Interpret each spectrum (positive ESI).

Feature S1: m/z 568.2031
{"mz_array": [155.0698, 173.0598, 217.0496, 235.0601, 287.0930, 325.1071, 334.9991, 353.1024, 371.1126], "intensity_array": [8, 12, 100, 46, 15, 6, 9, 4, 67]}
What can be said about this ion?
C26H34NO13+; most likely C26H30O13 as [M+NH4]+. No structure assigned. (p = 0.98). tR 3.7 min.
Fragment ions: 155.0698 C8H11O3+; 173.0598 C11H9O2+; 217.0496 C12H9O4+; 235.0601 C12H11O5+; 287.0930 C16H15O5+; 325.1071 C19H17O5+; 371.1126 C20H19O7+ loss of C6H15NO6

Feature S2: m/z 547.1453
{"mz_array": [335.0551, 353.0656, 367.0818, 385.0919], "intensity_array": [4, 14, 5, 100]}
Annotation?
C26H27O13+; most likely C26H26O13 as [M+H]+. No structure assigned. (p = 0.73). tR 4.0 min.
Fragment ions: 335.0551 C19H11O6+; 353.0656 C19H13O7+ loss of C7H14O6; 367.0818 C20H15O7+ loss of C6H12O6; 385.0919 C20H17O8+ loss of C6H10O5

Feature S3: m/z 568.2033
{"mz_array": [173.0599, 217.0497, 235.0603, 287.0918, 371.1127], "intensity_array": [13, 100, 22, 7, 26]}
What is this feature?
C26H34NO13+; most likely C26H30O13 as [M+NH4]+. No structure assigned. (p = 0.99). tR 3.7 min.
Fragment ions: 173.0599 C11H9O2+; 217.0497 C12H9O4+; 235.0603 C12H11O5+; 287.0918 C16H15O5+; 371.1127 C20H19O7+ loss of C6H15NO6

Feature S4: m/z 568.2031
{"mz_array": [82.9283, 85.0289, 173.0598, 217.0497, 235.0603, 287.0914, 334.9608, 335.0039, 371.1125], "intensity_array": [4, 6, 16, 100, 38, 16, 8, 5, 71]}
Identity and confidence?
C26H34NO13+; most likely C26H30O13 as [M+NH4]+. No structure assigned. (p = 0.98). tR 3.7 min.
Fragment ions: 85.0289 C4H5O2+; 173.0598 C11H9O2+; 217.0497 C12H9O4+; 235.0603 C12H11O5+; 287.0914 C16H15O5+; 371.1125 C20H19O7+ loss of C6H15NO6

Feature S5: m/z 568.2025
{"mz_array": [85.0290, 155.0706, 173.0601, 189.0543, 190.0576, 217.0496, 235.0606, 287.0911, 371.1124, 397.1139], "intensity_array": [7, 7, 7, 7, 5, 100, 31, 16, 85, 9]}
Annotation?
C26H34NO13+; most likely C26H30O13 as [M+NH4]+. No structure assigned. (p = 0.98). tR 4.0 min.
Fragment ions: 85.0290 C4H5O2+; 155.0706 C8H11O3+; 173.0601 C11H9O2+; 189.0543 C11H9O3+; 217.0496 C12H9O4+; 235.0606 C12H11O5+; 287.0911 C16H15O5+; 371.1124 C20H19O7+ loss of C6H15NO6; 397.1139 C18H21O10+ loss of C8H13NO3

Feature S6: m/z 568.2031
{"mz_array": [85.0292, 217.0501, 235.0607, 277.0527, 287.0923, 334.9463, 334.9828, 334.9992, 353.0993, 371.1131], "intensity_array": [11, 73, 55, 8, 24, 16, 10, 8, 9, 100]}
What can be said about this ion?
C26H34NO13+; most likely C26H30O13 as [M+NH4]+. No structure assigned. (p = 0.97). tR 4.0 min.
Fragment ions: 85.0292 C4H5O2+; 217.0501 C12H9O4+; 235.0607 C12H11O5+; 287.0923 C16H15O5+; 371.1131 C20H19O7+ loss of C6H15NO6

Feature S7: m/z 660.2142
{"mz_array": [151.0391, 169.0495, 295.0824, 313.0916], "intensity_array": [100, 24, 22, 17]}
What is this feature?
C28H38NO17+; most likely C28H34O17 as [M+NH4]+. No structure assigned. (p = 0.99). tR 3.8 min.
Possible structures for C28H34O17 [M+NH4]+ (probability): Brartemicin, Cc1cc(O)cc(O)c1C(=O)OCC1OC(OC2OC(COC(=O)c3c(C)cc(O)cc3O)C(O)C(O)C2O)C(O)C(O)C1O: 0.24; COc1cc(C(=O)OCC2OC(OC3OC(COC(=O)c4ccc(O)c(OC)c4)C(O)C(O)C3O)C(O)C(O)C2O)ccc1O (in silico): 0.09; COc1ccc(C(=O)OCC2OC(OC3OC(COC(=O)c4ccc(OC)cc4O)C(O)C(O)C3O)C(O)C(O)C2O)c(O)c1: 0.05; none of these: 0.62
Fragment ions: 151.0391 C8H7O3+; 169.0495 C8H9O4+; 295.0824 C14H15O7+; 313.0916 C14H17O8+

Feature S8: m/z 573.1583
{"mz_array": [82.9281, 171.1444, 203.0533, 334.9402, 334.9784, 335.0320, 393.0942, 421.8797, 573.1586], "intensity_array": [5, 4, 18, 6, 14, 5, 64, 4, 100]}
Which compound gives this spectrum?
C26H30NaO13+; most likely C26H30O13 as [M+Na]+. No structure assigned. Another ion of the same compound would help confirm this. (p = 0.93). tR 4.0 min.
Fragment ions: 203.0533 C6H12NaO6+; 393.0942 C20H18NaO7+ loss of C6H12O6; 573.1586 C26H30NaO13+ precursor

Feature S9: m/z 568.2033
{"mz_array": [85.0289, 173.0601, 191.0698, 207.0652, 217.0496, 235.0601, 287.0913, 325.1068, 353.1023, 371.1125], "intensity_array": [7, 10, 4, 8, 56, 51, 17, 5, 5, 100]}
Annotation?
C26H34NO13+; most likely C26H30O13 as [M+NH4]+. No structure assigned. (p = 0.99). tR 3.9 min.
Fragment ions: 85.0289 C4H5O2+; 173.0601 C11H9O2+; 191.0698 C11H11O3+; 207.0652 C11H11O4+; 217.0496 C12H9O4+; 235.0601 C12H11O5+; 287.0913 C16H15O5+; 325.1068 C19H17O5+; 371.1125 C20H19O7+ loss of C6H15NO6

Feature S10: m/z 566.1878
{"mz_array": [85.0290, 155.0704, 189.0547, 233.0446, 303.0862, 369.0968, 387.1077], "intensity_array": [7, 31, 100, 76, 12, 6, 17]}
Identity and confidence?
C26H32NO13+; most likely C26H28O13 as [M+NH4]+. No structure assigned. (p = 0.99). tR 4.0 min.
Fragment ions: 85.0290 C4H5O2+; 155.0704 C8H11O3+; 189.0547 C11H9O3+; 233.0446 C12H9O5+; 303.0862 C16H15O6+; 369.0968 C20H17O7+ loss of C6H15NO6; 387.1077 C20H19O8+ loss of C6H13NO5

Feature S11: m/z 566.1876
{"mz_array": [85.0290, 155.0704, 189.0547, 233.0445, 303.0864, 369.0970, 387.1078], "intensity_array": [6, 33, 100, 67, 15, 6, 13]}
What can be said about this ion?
C26H32NO13+; most likely C26H28O13 as [M+NH4]+. No structure assigned. (p = 0.99). tR 4.0 min.
Fragment ions: 85.0290 C4H5O2+; 155.0704 C8H11O3+; 189.0547 C11H9O3+; 233.0445 C12H9O5+; 303.0864 C16H15O6+; 369.0970 C20H17O7+ loss of C6H15NO6; 387.1078 C20H19O8+ loss of C6H13NO5

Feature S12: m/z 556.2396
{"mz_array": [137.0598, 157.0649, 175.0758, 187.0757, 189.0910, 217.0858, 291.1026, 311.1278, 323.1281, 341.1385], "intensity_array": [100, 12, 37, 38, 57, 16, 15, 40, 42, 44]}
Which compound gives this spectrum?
C26H34O12, [M+NH4]+, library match (level 2). SMILES COc1cc(C(O)C2COC(c3ccc(OC4OC(CO)C(O)C(O)C4O)c(OC)c3)C2CO)ccc1O A positional isomer or stereoisomer could give the same spectrum. tR 3.5 min.
Fragment ions: 137.0598 C8H9O2+; 157.0649 C11H9O+; 175.0758 C11H11O2+; 187.0757 C12H11O2+; 189.0910 C12H13O2+; 217.0858 C13H13O3+; 291.1026 C19H15O3+

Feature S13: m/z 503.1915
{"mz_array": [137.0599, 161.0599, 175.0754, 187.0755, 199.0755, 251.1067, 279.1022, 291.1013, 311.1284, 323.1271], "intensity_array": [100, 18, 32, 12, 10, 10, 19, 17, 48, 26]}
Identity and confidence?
Composition C26H31O10+; not identified further. (p = 1.00). tR 3.9 min.
Fragment ions: 137.0599 C8H9O2+; 161.0599 C10H9O2+; 175.0754 C11H11O2+; 187.0755 C12H11O2+; 199.0755 C13H11O2+; 251.1067 C17H15O2+; 279.1022 C18H15O3+; 291.1013 C19H15O3+; 311.1284 C19H19O4+ loss of C7H12O6; 323.1271 C20H19O4+ loss of C6H12O6

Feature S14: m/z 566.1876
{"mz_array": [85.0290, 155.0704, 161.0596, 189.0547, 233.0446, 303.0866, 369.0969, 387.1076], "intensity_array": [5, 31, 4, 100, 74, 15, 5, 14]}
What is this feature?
C26H32NO13+; most likely C26H28O13 as [M+NH4]+. No structure assigned. (p = 0.99). tR 4.0 min.
Fragment ions: 85.0290 C4H5O2+; 155.0704 C8H11O3+; 161.0596 C10H9O2+; 189.0547 C11H9O3+; 233.0446 C12H9O5+; 303.0866 C16H15O6+; 369.0969 C20H17O7+ loss of C6H15NO6; 387.1076 C20H19O8+ loss of C6H13NO5

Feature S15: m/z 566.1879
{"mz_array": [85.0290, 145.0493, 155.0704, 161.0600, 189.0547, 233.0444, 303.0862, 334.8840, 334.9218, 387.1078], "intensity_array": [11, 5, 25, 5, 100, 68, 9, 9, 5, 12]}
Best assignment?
C26H32NO13+; most likely C26H28O13 as [M+NH4]+. No structure assigned. (p = 0.98). tR 4.0 min.
Fragment ions: 85.0290 C4H5O2+; 145.0493 C6H9O4+; 155.0704 C8H11O3+; 161.0600 C10H9O2+; 189.0547 C11H9O3+; 233.0444 C12H9O5+; 303.0862 C16H15O6+; 387.1078 C20H19O8+ loss of C6H13NO5

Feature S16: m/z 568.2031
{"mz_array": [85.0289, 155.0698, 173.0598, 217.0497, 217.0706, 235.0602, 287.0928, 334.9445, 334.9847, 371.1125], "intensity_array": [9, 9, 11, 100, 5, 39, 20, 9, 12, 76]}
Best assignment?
C26H34NO13+; most likely C26H30O13 as [M+NH4]+. No structure assigned. (p = 0.98). tR 3.8 min.
Fragment ions: 85.0289 C4H5O2+; 155.0698 C8H11O3+; 173.0598 C11H9O2+; 217.0497 C12H9O4+; 217.0706 C9H13O6+; 235.0602 C12H11O5+; 287.0928 C16H15O5+; 371.1125 C20H19O7+ loss of C6H15NO6

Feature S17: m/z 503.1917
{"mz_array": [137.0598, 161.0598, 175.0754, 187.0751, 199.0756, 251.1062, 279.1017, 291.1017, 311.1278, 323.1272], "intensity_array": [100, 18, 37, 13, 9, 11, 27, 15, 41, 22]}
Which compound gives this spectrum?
Composition C26H31O10+; not identified further. (p = 1.00). tR 3.9 min.
Fragment ions: 137.0598 C8H9O2+; 161.0598 C10H9O2+; 175.0754 C11H11O2+; 187.0751 C12H11O2+; 199.0756 C13H11O2+; 251.1062 C17H15O2+; 279.1017 C18H15O3+; 291.1017 C19H15O3+; 311.1278 C19H19O4+ loss of C7H12O6; 323.1272 C20H19O4+ loss of C6H12O6

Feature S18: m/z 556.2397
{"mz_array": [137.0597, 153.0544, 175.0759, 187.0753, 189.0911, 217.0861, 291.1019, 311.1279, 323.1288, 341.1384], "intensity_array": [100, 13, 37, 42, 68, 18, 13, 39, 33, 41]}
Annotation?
[M+NH4]+ of C26H34O12; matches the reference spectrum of COc1cc(C(O)C2COC(c3ccc(OC4OC(CO)C(O)C(O)C4O)c(OC)c3)C2CO)ccc1O. Isomers are not excluded. tR 3.5 min.
Fragment ions: 137.0597 C8H9O2+; 153.0544 C8H9O3+; 175.0759 C11H11O2+; 187.0753 C12H11O2+; 189.0911 C12H13O2+; 217.0861 C13H13O3+; 291.1019 C19H15O3+

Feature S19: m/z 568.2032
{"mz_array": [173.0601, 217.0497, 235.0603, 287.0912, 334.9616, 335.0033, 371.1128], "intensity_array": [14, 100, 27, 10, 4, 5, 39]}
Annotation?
C26H34NO13+; most likely C26H30O13 as [M+NH4]+. No structure assigned. (p = 0.99). tR 3.7 min.
Fragment ions: 173.0601 C11H9O2+; 217.0497 C12H9O4+; 235.0603 C12H11O5+; 287.0912 C16H15O5+; 371.1128 C20H19O7+ loss of C6H15NO6

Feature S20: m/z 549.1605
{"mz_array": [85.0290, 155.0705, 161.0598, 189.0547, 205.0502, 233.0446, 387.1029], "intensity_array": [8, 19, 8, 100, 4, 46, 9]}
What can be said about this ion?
C26H29O13+; most likely C26H28O13 as [M+H]+. No structure assigned. (p = 0.91). tR 4.0 min.
Fragment ions: 85.0290 C4H5O2+; 155.0705 C8H11O3+; 161.0598 C10H9O2+; 189.0547 C11H9O3+; 205.0502 C11H9O4+; 233.0446 C12H9O5+

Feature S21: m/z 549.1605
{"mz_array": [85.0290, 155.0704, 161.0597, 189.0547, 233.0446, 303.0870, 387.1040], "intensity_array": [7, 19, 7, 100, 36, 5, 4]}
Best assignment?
C26H29O13+; most likely C26H28O13 as [M+H]+. No structure assigned. (p = 0.91). tR 4.0 min.
Fragment ions: 85.0290 C4H5O2+; 155.0704 C8H11O3+; 161.0597 C10H9O2+; 189.0547 C11H9O3+; 233.0446 C12H9O5+; 303.0870 C16H15O6+

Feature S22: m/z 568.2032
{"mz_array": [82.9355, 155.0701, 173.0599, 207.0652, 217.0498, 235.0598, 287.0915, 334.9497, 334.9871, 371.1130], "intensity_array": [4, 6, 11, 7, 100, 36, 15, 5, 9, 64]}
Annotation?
C26H34NO13+; most likely C26H30O13 as [M+NH4]+. No structure assigned. (p = 0.99). tR 3.8 min.
Fragment ions: 155.0701 C8H11O3+; 173.0599 C11H9O2+; 207.0652 C11H11O4+; 217.0498 C12H9O4+; 235.0598 C12H11O5+; 287.0915 C16H15O5+; 334.9871 C10H7O13+; 371.1130 C20H19O7+ loss of C6H15NO6

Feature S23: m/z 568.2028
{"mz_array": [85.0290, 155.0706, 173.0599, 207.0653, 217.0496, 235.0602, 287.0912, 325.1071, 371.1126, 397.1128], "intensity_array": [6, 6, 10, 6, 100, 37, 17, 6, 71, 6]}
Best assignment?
C26H34NO13+; most likely C26H30O13 as [M+NH4]+. No structure assigned. (p = 0.99). tR 4.0 min.
Fragment ions: 85.0290 C4H5O2+; 155.0706 C8H11O3+; 173.0599 C11H9O2+; 207.0653 C11H11O4+; 217.0496 C12H9O4+; 235.0602 C12H11O5+; 287.0912 C16H15O5+; 325.1071 C19H17O5+; 371.1126 C20H19O7+ loss of C6H15NO6; 397.1128 C18H21O10+ loss of C8H13NO3

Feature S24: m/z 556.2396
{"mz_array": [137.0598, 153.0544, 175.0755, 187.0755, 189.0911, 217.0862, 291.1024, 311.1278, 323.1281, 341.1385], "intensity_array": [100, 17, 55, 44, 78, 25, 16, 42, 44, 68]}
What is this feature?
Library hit: COc1cc(C(O)C2COC(c3ccc(OC4OC(CO)C(O)C(O)C4O)c(OC)c3)C2CO)ccc1O; C26H34O12; [M+NH4]+. Stereochemistry is not determined. tR 3.6 min.
Fragment ions: 137.0598 C8H9O2+; 153.0544 C8H9O3+; 175.0755 C11H11O2+; 187.0755 C12H11O2+; 189.0911 C12H13O2+; 217.0862 C13H13O3+; 291.1024 C19H15O3+

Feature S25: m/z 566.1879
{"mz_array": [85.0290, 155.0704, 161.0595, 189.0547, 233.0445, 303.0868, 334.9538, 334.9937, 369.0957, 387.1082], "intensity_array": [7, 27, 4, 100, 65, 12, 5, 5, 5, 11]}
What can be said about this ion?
C26H32NO13+; most likely C26H28O13 as [M+NH4]+. No structure assigned. (p = 0.99). tR 4.0 min.
Fragment ions: 85.0290 C4H5O2+; 155.0704 C8H11O3+; 161.0595 C10H9O2+; 189.0547 C11H9O3+; 233.0445 C12H9O5+; 303.0868 C16H15O6+; 369.0957 C20H17O7+ loss of C6H15NO6; 387.1082 C20H19O8+ loss of C6H13NO5

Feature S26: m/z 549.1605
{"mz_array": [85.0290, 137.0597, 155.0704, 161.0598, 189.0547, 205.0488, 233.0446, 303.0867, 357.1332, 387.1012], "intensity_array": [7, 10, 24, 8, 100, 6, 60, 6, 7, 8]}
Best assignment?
C26H29O13+; most likely C26H28O13 as [M+H]+. No structure assigned. (p = 0.91). tR 4.0 min.
Fragment ions: 85.0290 C4H5O2+; 137.0597 C8H9O2+; 155.0704 C8H11O3+; 161.0598 C10H9O2+; 189.0547 C11H9O3+; 205.0488 C11H9O4+; 233.0446 C12H9O5+; 303.0867 C16H15O6+; 357.1332 C20H21O6+ loss of C6H8O7

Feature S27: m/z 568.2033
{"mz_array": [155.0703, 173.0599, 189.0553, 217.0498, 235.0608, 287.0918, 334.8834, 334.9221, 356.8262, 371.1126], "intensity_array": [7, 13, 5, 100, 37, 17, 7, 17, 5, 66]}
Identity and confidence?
C26H34NO13+; most likely C26H30O13 as [M+NH4]+. No structure assigned. (p = 0.98). tR 3.8 min.
Fragment ions: 155.0703 C8H11O3+; 173.0599 C11H9O2+; 189.0553 C11H9O3+; 217.0498 C12H9O4+; 235.0608 C12H11O5+; 287.0918 C16H15O5+; 371.1126 C20H19O7+ loss of C6H15NO6

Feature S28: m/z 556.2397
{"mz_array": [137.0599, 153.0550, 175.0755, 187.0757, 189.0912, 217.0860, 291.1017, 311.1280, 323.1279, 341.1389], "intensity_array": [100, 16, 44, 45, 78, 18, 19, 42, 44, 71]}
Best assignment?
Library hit: O(c1ccc(C2OCC(C(O)c3ccc(O)c(OC)c3)C2CO)cc1OC)C1OC(CO)C(O)C(O)C1O; C26H34O12; [M+NH4]+. A positional isomer or stereoisomer could give the same spectrum. tR 3.6 min.
Fragment ions: 137.0599 C8H9O2+; 153.0550 C8H9O3+; 175.0755 C11H11O2+; 187.0757 C12H11O2+; 189.0912 C12H13O2+; 217.0860 C13H13O3+; 291.1017 C19H15O3+

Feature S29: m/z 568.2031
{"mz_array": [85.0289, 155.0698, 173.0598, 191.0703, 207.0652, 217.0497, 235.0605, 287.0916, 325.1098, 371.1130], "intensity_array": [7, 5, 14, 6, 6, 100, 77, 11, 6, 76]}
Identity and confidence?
C26H34NO13+; most likely C26H30O13 as [M+NH4]+. No structure assigned. (p = 0.99). tR 3.6 min.
Fragment ions: 85.0289 C4H5O2+; 155.0698 C8H11O3+; 173.0598 C11H9O2+; 191.0703 C11H11O3+; 207.0652 C11H11O4+; 217.0497 C12H9O4+; 235.0605 C12H11O5+; 287.0916 C16H15O5+; 371.1130 C20H19O7+ loss of C6H15NO6

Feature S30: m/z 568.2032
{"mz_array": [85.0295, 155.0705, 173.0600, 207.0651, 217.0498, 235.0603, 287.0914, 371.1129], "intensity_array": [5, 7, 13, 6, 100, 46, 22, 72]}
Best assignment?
C26H34NO13+; most likely C26H30O13 as [M+NH4]+. No structure assigned. (p = 0.99). tR 3.7 min.
Fragment ions: 155.0705 C8H11O3+; 173.0600 C11H9O2+; 207.0651 C11H11O4+; 217.0498 C12H9O4+; 235.0603 C12H11O5+; 287.0914 C16H15O5+; 371.1129 C20H19O7+ loss of C6H15NO6

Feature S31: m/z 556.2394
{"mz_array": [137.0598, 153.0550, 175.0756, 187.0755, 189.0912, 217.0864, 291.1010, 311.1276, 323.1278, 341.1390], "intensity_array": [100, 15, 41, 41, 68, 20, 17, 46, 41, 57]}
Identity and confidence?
[M+NH4]+ of C26H34O12; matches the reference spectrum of OC1C(Oc2ccc(C3OCC(C(O)c4ccc(O)c(OC)c4)C3CO)cc2OC)OC(CO)C(O)C1O. No standard was run, so an isomer is possible. tR 3.5 min.
Fragment ions: 137.0598 C8H9O2+; 153.0550 C8H9O3+; 175.0756 C11H11O2+; 187.0755 C12H11O2+; 189.0912 C12H13O2+; 217.0864 C13H13O3+; 291.1010 C19H15O3+

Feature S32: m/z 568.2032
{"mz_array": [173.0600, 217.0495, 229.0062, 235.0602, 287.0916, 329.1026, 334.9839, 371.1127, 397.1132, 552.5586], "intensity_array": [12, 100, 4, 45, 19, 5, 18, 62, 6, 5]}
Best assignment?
C26H34NO13+; most likely C26H30O13 as [M+NH4]+. No structure assigned. (p = 0.99). tR 3.8 min.
Fragment ions: 173.0600 C11H9O2+; 217.0495 C12H9O4+; 235.0602 C12H11O5+; 287.0916 C16H15O5+; 329.1026 C18H17O6+; 371.1127 C20H19O7+ loss of C6H15NO6; 397.1132 C18H21O10+ loss of C8H13NO3

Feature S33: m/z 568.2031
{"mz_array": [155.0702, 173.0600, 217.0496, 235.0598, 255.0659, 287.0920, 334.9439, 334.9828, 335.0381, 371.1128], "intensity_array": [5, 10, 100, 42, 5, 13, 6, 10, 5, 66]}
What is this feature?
C26H34NO13+; most likely C26H30O13 as [M+NH4]+. No structure assigned. (p = 0.98). tR 3.7 min.
Fragment ions: 155.0702 C8H11O3+; 173.0600 C11H9O2+; 217.0496 C12H9O4+; 235.0598 C12H11O5+; 255.0659 C15H11O4+; 287.0920 C16H15O5+; 371.1128 C20H19O7+ loss of C6H15NO6

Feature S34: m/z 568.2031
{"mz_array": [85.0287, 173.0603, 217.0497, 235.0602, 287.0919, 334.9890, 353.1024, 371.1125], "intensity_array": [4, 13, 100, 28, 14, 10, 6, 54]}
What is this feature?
C26H34NO13+; most likely C26H30O13 as [M+NH4]+. No structure assigned. (p = 0.99). tR 3.7 min.
Fragment ions: 85.0287 C4H5O2+; 173.0603 C11H9O2+; 217.0497 C12H9O4+; 235.0602 C12H11O5+; 287.0919 C16H15O5+; 334.9890 C10H7O13+; 371.1125 C20H19O7+ loss of C6H15NO6

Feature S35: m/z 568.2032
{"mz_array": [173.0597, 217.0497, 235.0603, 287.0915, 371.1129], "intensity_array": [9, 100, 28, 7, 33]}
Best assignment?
C26H34NO13+; most likely C26H30O13 as [M+NH4]+. No structure assigned. (p = 0.99). tR 3.7 min.
Fragment ions: 173.0597 C11H9O2+; 217.0497 C12H9O4+; 235.0603 C12H11O5+; 287.0915 C16H15O5+; 371.1129 C20H19O7+ loss of C6H15NO6

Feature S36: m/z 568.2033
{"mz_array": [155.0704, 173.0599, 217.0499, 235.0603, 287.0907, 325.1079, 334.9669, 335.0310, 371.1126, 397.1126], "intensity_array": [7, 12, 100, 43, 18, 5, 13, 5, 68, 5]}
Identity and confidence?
C26H34NO13+; most likely C26H30O13 as [M+NH4]+. No structure assigned. (p = 0.98). tR 3.7 min.
Fragment ions: 155.0704 C8H11O3+; 173.0599 C11H9O2+; 217.0499 C12H9O4+; 235.0603 C12H11O5+; 287.0907 C16H15O5+; 325.1079 C19H17O5+; 371.1126 C20H19O7+ loss of C6H15NO6; 397.1126 C18H21O10+ loss of C8H13NO3

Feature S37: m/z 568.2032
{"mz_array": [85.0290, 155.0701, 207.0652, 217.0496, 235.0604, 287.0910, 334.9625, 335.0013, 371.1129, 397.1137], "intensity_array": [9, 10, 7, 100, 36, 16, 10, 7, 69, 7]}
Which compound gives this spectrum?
C26H34NO13+; most likely C26H30O13 as [M+NH4]+. No structure assigned. (p = 0.98). tR 3.8 min.
Fragment ions: 85.0290 C4H5O2+; 155.0701 C8H11O3+; 207.0652 C11H11O4+; 217.0496 C12H9O4+; 235.0604 C12H11O5+; 287.0910 C16H15O5+; 371.1129 C20H19O7+ loss of C6H15NO6; 397.1137 C18H21O10+ loss of C8H13NO3

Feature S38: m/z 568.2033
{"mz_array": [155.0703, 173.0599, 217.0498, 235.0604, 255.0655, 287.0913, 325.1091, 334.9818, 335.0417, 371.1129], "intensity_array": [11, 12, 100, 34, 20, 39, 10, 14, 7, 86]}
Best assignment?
C26H34NO13+; most likely C26H30O13 as [M+NH4]+. No structure assigned. (p = 0.98). tR 3.8 min.
Fragment ions: 155.0703 C8H11O3+; 173.0599 C11H9O2+; 217.0498 C12H9O4+; 235.0604 C12H11O5+; 255.0655 C15H11O4+; 287.0913 C16H15O5+; 325.1091 C19H17O5+; 335.0417 C15H11O9+; 371.1129 C20H19O7+ loss of C6H15NO6

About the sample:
Organism: Podophyllum peltatum
Acquired on: Orbitrap Fusion
Setting: botanical garden, adult live plants
Material: stem
Project: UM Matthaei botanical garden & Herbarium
Tags: Plant peptides
